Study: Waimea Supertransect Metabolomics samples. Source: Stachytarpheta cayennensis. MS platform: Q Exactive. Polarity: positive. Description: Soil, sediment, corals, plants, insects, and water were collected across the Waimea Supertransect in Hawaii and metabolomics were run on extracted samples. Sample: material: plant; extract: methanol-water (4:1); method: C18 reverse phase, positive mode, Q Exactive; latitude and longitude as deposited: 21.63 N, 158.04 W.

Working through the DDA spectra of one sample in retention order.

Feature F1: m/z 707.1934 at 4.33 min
198.0288	35
201.0525	13
202.0602	32
229.0469	40
230.0552	41
243.0267	8
244.0356	10
245.0421	28
248.0657	100
260.0656	68
261.0737	6
433.0879	6
469.1114	4
481.1095	12
499.1154	5
657.1558	12	C28H30ClF2N3O11+•
689.1836	24	C29H33ClF3N4O10+ (H2O lost)
707.1912	22	C29H35ClF3N4O11+ (precursor)
Interpretation: Formula C29H34ClF3N4O11 ([M+H]+), rings plus double bonds: 13. No structure assigned.

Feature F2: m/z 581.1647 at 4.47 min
123.0442	23	C7H7O2+
155.0339	7	C7H7O4+
169.0494	9	C8H9O4+
170.0573	63	C8H10O4+•
183.0652	100	C9H11O4+
205.0496	7	C11H9O4+
207.0653	9	C11H11O4+
275.0710	8	C18H11O3+
301.0498	12
303.0645	17
319.0612	9	C19H11O5+
333.0754	7
335.0916	12	C20H15O5+
349.0714	13	C20H13O6+
361.0703	21
363.0864	36	C21H15O6+
381.0973	11	C21H17O7+
443.1134	7	C26H19O7+
471.1064	11
475.1379	8
503.1338	28	C28H23O9+ (C2H6O3 lost)
531.1279	36
Interpretation: Ion C30H29O12+, likely [M+H]+ of C30H28O12; structure open. Estimated probability 0.90.

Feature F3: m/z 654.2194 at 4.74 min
149.0598	26	C9H9O2+
175.0390	18	C10H7O3+
193.0497	34	C10H9O4+
203.1424	20
207.0654	76	C11H11O4+
242.2840	17
275.0692	26
303.0651	51	C19H11O4+
307.0958	34
331.0595	46
335.0911	92
363.0864	100	C21H15O6+
365.1018	35	C21H17O6+
367.1180	33	C21H19O6+
389.0659	23	C22H13O7+
395.1120	29
421.0939	19	C23H17O8+
421.3110	17
439.3225	23
537.1195	27	C31H21O9+
551.1339	35	C32H23O9+
569.1446	33	C32H25O10+ (CH11NO3 lost)
Interpretation: Ion C33H36NO13+, likely [M+NH4]+ of C33H32O13; structure open. Estimated probability 0.92.

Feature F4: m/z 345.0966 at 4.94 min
169.0648	5	C12H9O+
191.0705	7	C11H11O3+
197.0603	7	C13H9O2+
213.0923	6	C14H13O2+
214.0627	7
215.0701	13	C13H11O3+
225.0544	21	C14H9O3+
229.0857	100	C14H13O3+
237.0545	6	C15H9O3+
239.0707	6	C15H11O3+
241.0867	10	C15H13O3+
243.0653	10	C14H11O4+
245.0807	53	C14H13O4+
254.0580	9
257.0806	63	C15H13O4+ (C3H4O3 lost)
267.0646	7
271.0601	5	C15H11O5+ (C3H6O2 lost)
285.0753	22
303.0510	5	C15H11O7+ (C3H6 lost)
303.0860	90
313.0689	6
331.0807	29
Interpretation: Ion C18H17O7+, likely [M+H]+ of C18H16O7; structure open. Estimated probability 0.90.
Structure candidates for C18H16O7 [M+H]+, most likely first: Trypacidin, COC(=O)C1=CC(=O)C=C(OC)C12Oc1cc(C)cc(OC)c1C2=O: 10%; COC(=O)C12Oc3cc(C)cc(O)c3C(=O)C1=CC=CC2OC(C)=O: 5%; COC(=O)c1c(O)cc2c(c1C)Oc1cc(OC)cc(C)c1C(=O)O2 (in silico): 3%; none of these: 82%

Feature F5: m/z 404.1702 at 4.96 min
121.0649	6	C8H9O+
147.0440	10	C9H7O2+
149.0596	100	C9H9O2+
165.0546	4	C9H9O3+
175.0389	32	C10H7O3+
181.0858	4	C10H13O3+
193.0495	30	C10H9O4+
207.0651	82	C11H11O4+
277.0858	6	C18H13O3+
291.1013	4	C19H15O3+
Interpretation: Ion C21H26NO7+, likely [M+NH4]+ of C21H22O7; structure open. Estimated probability 0.93.

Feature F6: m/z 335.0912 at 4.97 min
135.0442	5	C8H7O2+
149.0231	14	C8H5O3+
163.0390	21	C9H7O3+
191.0337	63	C10H7O4+
191.0844	8
203.0854	5	C16H11+
219.0803	13	C16H11O+
231.0811	11	C17H11O+
247.0752	36	C17H11O2+ (C3H4O3 lost)
275.0699	100	C18H11O3+ (C2H4O2 lost)
303.0636	14
307.0968	12	C19H15O4+ (CO lost)
335.0910	63	C20H15O5+ (precursor)
Interpretation: Composition C20H15O5+; not identified further. Estimated probability 0.99.

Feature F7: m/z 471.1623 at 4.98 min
177.0550	8	C10H9O3+
191.0706	8	C11H11O3+
199.0368	32	C10H8NaO3+
203.0678	8	C10H12NaO3+
213.0521	10	C11H10NaO3+
217.0834	5	C11H14NaO3+
231.0628	100	C11H12NaO4+
245.0782	20	C12H14NaO4+
249.0731	18	C11H14NaO5+
263.0888	93	C12H16NaO5+
367.0856	6
439.1344	5
471.1635	26	C23H28NaO9+ (precursor)
Interpretation: Ion C23H28NaO9+, likely [M+Na]+ of C23H28O9; structure open. Estimated probability 0.93.

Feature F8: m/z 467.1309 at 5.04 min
201.0520	3	C10H10NaO3+
216.0757	4
217.0833	9	C11H14NaO3+
228.0390	4
229.0470	40	C11H10NaO4+
230.0547	5	C11H11NaO4+•
245.0417	3	C11H10NaO5+
259.0573	2
260.0652	42	C12H13NaO5+•
261.0731	31	C12H14NaO5+
379.1518	3	C21H24NaO5+ (C2O4 lost)
391.1147	8
423.1406	12
435.1046	16
467.1310	100	C23H24NaO9+ (precursor)
Interpretation: Ion C23H24NaO9+, likely [M+Na]+ of C23H24O9; structure open. Estimated probability 0.98.

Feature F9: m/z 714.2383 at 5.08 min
133.0293	6	C8H5O2+
161.0232	44	C9H5O3+
165.0544	7	C9H9O3+
175.0390	15	C10H7O3+
193.0495	100	C10H9O4+
205.0492	11	C11H9O4+
207.0650	76	C11H11O4+
221.0445	42	C11H9O5+
221.0795	14
233.0440	16
289.0494	13
317.0438	20
335.0540	8
345.0406	6
349.0706	26	C20H13O6+
351.0871	6	C20H15O6+
367.0810	32	C20H15O7+
377.0652	45
395.0756	64
409.0916	29	C22H17O8+
427.1019	43
583.1224	8
Interpretation: Ion C35H40NO15+, likely [M+NH4]+ of C35H36O15; structure open. Estimated probability 0.90.

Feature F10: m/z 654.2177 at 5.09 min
147.0439	5	C9H7O2+
175.0388	18	C10H7O3+
193.0495	17	C10H9O4+
207.0650	100	C11H11O4+
363.0859	5
Interpretation: Ion C33H36NO13+, likely [M+NH4]+ of C33H32O13; structure open. Estimated probability 0.93.

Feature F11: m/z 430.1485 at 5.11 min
147.0439	12	C9H7O2+
165.0545	5	C9H9O3+
175.0388	34	C10H7O3+
193.0494	33	C10H9O4+
207.0650	100	C11H11O4+
275.0699	12
303.0648	15
307.0960	8
331.0596	16
335.0909	25
363.0859	41
367.1170	5
381.0963	13
Interpretation: Composition C22H24NO8+; not identified further. Estimated probability 0.98.

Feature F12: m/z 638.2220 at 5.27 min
149.0597	31	C9H9O2+
159.0440	5	C10H7O2+
175.0389	6	C10H7O3+
177.0546	100	C10H9O3+
191.0702	61	C11H11O3+
193.0497	6	C10H9O4+
207.0651	14	C11H11O4+
209.0807	39	C11H13O4+
277.0861	4	C18H13O3+
289.0857	8	C19H13O3+
305.0803	7
333.0754	9
337.1066	9
365.1018	27	C21H17O6+
383.1116	5
397.1281	5	C22H21O7+
Interpretation: Ion C33H36NO12+, likely [M+NH4]+ of C33H32O12; structure open. Estimated probability 0.91.

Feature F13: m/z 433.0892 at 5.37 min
107.0857	9	C8H11+
119.0857	78	C9H11+
120.0891	47
129.0546	3	C6H9O3+
135.0803	26	C9H11O+
136.0838	14
227.0322	6	C11H8NaO4+
228.0392	24	C11H9NaO4+•
229.0473	7	C11H10NaO4+
229.0743	3
242.0552	3
351.1853	4
369.1950	3
404.0891	3
416.2122	3
433.0894	100	C22H18NaO8+ (precursor)
Interpretation: Ion C22H18NaO8+, likely [M+Na]+ of C22H18O8; structure open. Estimated probability 0.92.

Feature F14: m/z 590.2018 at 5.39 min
375.1027	10
377.1161	10
403.0957	17
405.1118	9
407.1294	12	C27H19O4+
421.1075	13
433.1067	9
435.1223	65
437.1392	16	C28H21O5+
453.1338	17	C28H21O6+
463.1174	73	C29H19O6+
465.1360	11
467.1500	41	C29H23O6+
481.1273	49
491.1125	12	C30H19O7+ (C2H13NO3 lost)
495.1444	60	C30H23O7+ (C2H9NO3 lost)
509.1229	22	C30H21O8+ (C2H11NO2 lost)
513.1544	100	C30H25O8+ (C2H7NO2 lost)
523.1393	20	C31H23O8+ (CH9NO2 lost)
527.1711	31	C31H27O8+ (CH5NO2 lost)
541.1495	35	C31H25O9+ (CH7NO lost)
573.1739	15
Interpretation: Ion C32H32NO10+, likely [M+NH4]+ of C32H28O10; structure open. Estimated probability 0.92.

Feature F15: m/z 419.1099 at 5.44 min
189.0547	32	C11H9O3+
343.0947	2	C20H16NaO4+ (C2H4O3 lost)
359.0875	2
375.1201	41	C21H20NaO5+ (CO2 lost)
387.0837	17	C21H16NaO6+ (CH4O lost)
401.0991	3
419.1100	100	C22H20NaO7+ (precursor)
Interpretation: Ion C22H20NaO7+, likely [M+Na]+ of C22H20O7; structure open. Estimated probability 0.93.

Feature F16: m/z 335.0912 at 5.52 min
190.0779	5
191.0854	18	C15H11+
207.0804	15	C15H11O+
219.0804	44	C16H11O+
220.0884	4
223.0753	3	C15H11O2+
237.0914	3	C16H13O2+ (C4H2O3 lost)
247.0751	67	C17H11O2+ (C3H4O3 lost)
248.0829	3
251.1064	5	C17H15O2+ (C3O3 lost)
265.0855	8
275.0700	72	C18H11O3+ (C2H4O2 lost)
279.1012	19
293.0807	11	C18H13O4+ (C2H2O lost)
303.0652	7	C19H11O4+ (CH4O lost)
307.0961	31
335.0911	100	C20H15O5+ (precursor)
Interpretation: Composition C20H15O5+; not identified further. Estimated probability 1.00.

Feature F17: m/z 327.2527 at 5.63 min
81.0705	95	C6H9+
83.0861	47	C6H11+
85.0655	26
93.0705	25	C7H9+
95.0860	100	C7H11+
97.1018	45	C7H13+
99.0808	43	C6H11O+
105.0704	16	C8H9+
107.0861	26	C8H11+
109.1016	55	C8H13+
121.1014	25	C9H13+
123.1172	28	C9H15+
133.1013	33	C10H13+
135.1171	23	C10H15+
137.1326	19	C10H17+
147.1169	26	C11H15+
149.1324	15	C11H17+
161.1326	17	C12H17+
217.1951	38	C16H25+
235.2052	37
271.2259	29
327.2525	69	C19H35O4+ (precursor)
Interpretation: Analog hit: MG 18:2 | [M+H]+ | delta -28.0313 | -C2H4. Formula C19H34O4, [M+H]+. Reads as C2H4 fewer (chain two carbons shorter). The scaffold is a hypothesis.

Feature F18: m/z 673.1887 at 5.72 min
216.0756	4
228.0390	3
229.0470	75	C11H10NaO4+
230.0547	29	C11H11NaO4+•
243.0626	3	C12H12NaO4+
245.0417	4	C11H10NaO5+
260.0652	45	C12H13NaO5+•
313.0681	4	C15H14NaO6+
377.0984	4
391.1150	12	C21H20NaO6+
423.1412	3	C22H24NaO7+
435.1048	37	C22H20NaO8+
436.1125	13
467.1309	8
629.1987	6
641.1629	12	C33H30NaO12+ (CH4O lost)
673.1886	100	C34H34NaO13+ (precursor)
Interpretation: Ion C34H34NaO13+, likely [M+Na]+ of C34H34O13; structure open. Likely class: Benzene and substituted derivatives. Estimated probability 0.93.

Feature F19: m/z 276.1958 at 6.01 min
81.0705	6	C6H9+
91.0547	8	C7H7+
97.0652	5	C6H9O+
105.0703	11	C8H9+
106.0735	5
117.0702	16	C9H9+
119.0862	5	C9H11+
129.0703	13	C10H9+
131.0858	13	C10H11+
133.1015	6	C10H13+
143.0856	62	C11H11+
145.1012	100	C11H13+
147.0805	19	C10H11O+
157.1011	21	C12H13+
171.0806	23
175.0751	15	C11H11O2+
185.1325	65	C14H17+ (C3H9NO2 lost)
187.1482	5	C14H19+ (C3H7NO2 lost)
189.0908	13	C12H13O2+ (C5H13N lost)
203.1432	28	C14H19O+ (C3H7NO lost)
213.1275	11	C15H17O+ (C2H9NO lost)
231.1379	6	C15H19O2+ (C2H7N lost)
Interpretation: Composition C17H26NO2+; not identified further. Estimated probability 0.99.

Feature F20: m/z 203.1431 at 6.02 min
97.0653	15	C6H9O+
129.0699	9	C10H9+ (C4H10O lost)
143.0855	30	C11H11+ (C3H8O lost)
145.1011	71	C11H13+ (C3H6O lost)
157.1011	18	C12H13+ (C2H6O lost)
185.1325	100	C14H17+ (H2O lost)
203.1431	58	C14H19O+ (precursor)
Interpretation: Composition C14H19O+; not identified further. Estimated probability 1.00. Possibly an in-source product of F19.

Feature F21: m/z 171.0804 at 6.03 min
88.9531	48
89.0714	9
100.1126	5
106.9635	9
115.0547	4	C9H7+ (C3H4O lost)
128.0621	66	C10H8+•
143.0856	100	C11H11+ (CO lost)
145.0648	5	C10H9O+ (C2H2 lost)
161.0965	7
171.0804	77	C12H11O+ (precursor)
Interpretation: Composition C12H11O+; not identified further. Estimated probability 1.00.

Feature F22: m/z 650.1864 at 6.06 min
173.0233	100
191.0345	11	C10H7O4+
205.0493	63	C11H9O4+
207.0646	27
233.0452	14	C12H9O5+
291.0630	7
307.0963	12	C19H15O4+
333.0752	6
335.0555	22	C19H11O6+
361.0717	10	C21H13O6+
363.0501	10	C20H11O7+
379.0794	11
395.0754	57
472.9014	5
497.1221	36
523.1015	8
525.1170	10
541.1154	13	C30H21O10+
551.0959	15
557.1434	7
569.1050	30
601.1321	14
Interpretation: Ion C33H32NO13+, likely [M+NH4]+ of C33H28O13; structure open. Estimated probability 0.90.

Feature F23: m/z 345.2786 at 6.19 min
81.0705	14	C6H9+
95.0860	41	C7H11+
107.0858	23	C8H11+
109.1015	35	C8H13+
119.0858	62	C9H11+
121.1014	34	C9H13+
133.1011	20	C10H13+
135.1171	21	C10H15+
137.0961	65	C9H13O+
147.1172	14	C11H15+
159.1172	15	C12H15+
163.1480	19	C12H19+
173.1331	16	C13H17+
175.1485	11	C13H19+
191.1793	100	C14H23+
203.1789	40
213.1645	23	C16H21+
231.1743	32	C16H23O+
243.1752	18	C17H23O+
309.2570	40
327.2679	63
345.2781	36	C23H37O2+ (precursor)
Interpretation: Composition C23H37O2+; not identified further. Estimated probability 0.99.

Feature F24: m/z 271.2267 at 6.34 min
81.0704	79	C6H9+
83.0861	76	C6H11+
85.1017	98	C6H13+
95.0860	100	C7H11+
97.1016	92	C7H13+
99.0809	53	C6H11O+
107.0858	29	C8H11+
109.1015	67	C8H13+
111.1171	40	C8H15+
113.0964	90	C7H13O+
119.0856	31
121.1013	56	C9H13+
123.1170	41	C9H15+
133.1013	46	C10H13+
135.1168	39	C10H15+
137.1323	28	C10H17+
147.1169	32	C11H15+
161.1322	30
217.1949	83	C16H25+ (3 H2O lost)
225.2209	28
235.2056	44	C16H27O+ (2 H2O lost)
271.2267	98	C16H31O3+ (precursor)
Interpretation: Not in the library, but it fragments like 12-Hydroxy lauric acid (O=C(O)CCCCCCCCCCCO) offset by +54.0470 = +C4H6. Likely C16H30O3, observed as [M+H]+. The formula is firmer than the structure.

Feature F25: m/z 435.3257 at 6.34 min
81.0705	32	C6H9+
95.0859	98	C7H11+
105.0702	29	C8H9+
107.0859	41	C8H11+
109.1015	67	C8H13+
119.0856	77	C9H11+
121.1013	48	C9H13+
123.1170	23	C9H15+
133.1012	56	C10H13+
145.1012	39	C11H13+
147.1169	52	C11H15+
159.1166	38	C12H15+
161.1321	33	C12H17+
173.1322	23	C13H17+
175.1484	34	C13H19+
187.1482	58	C14H19+
189.1635	39	C14H21+
199.1483	28	C15H19+
201.1637	41	C15H21+
203.1793	60	C15H23+
389.3203	26	C29H41+ (CH2O2 lost)
435.3260	100	C30H43O2+ (precursor)
Interpretation: Composition C30H43O2+; not identified further. Estimated probability 1.00.
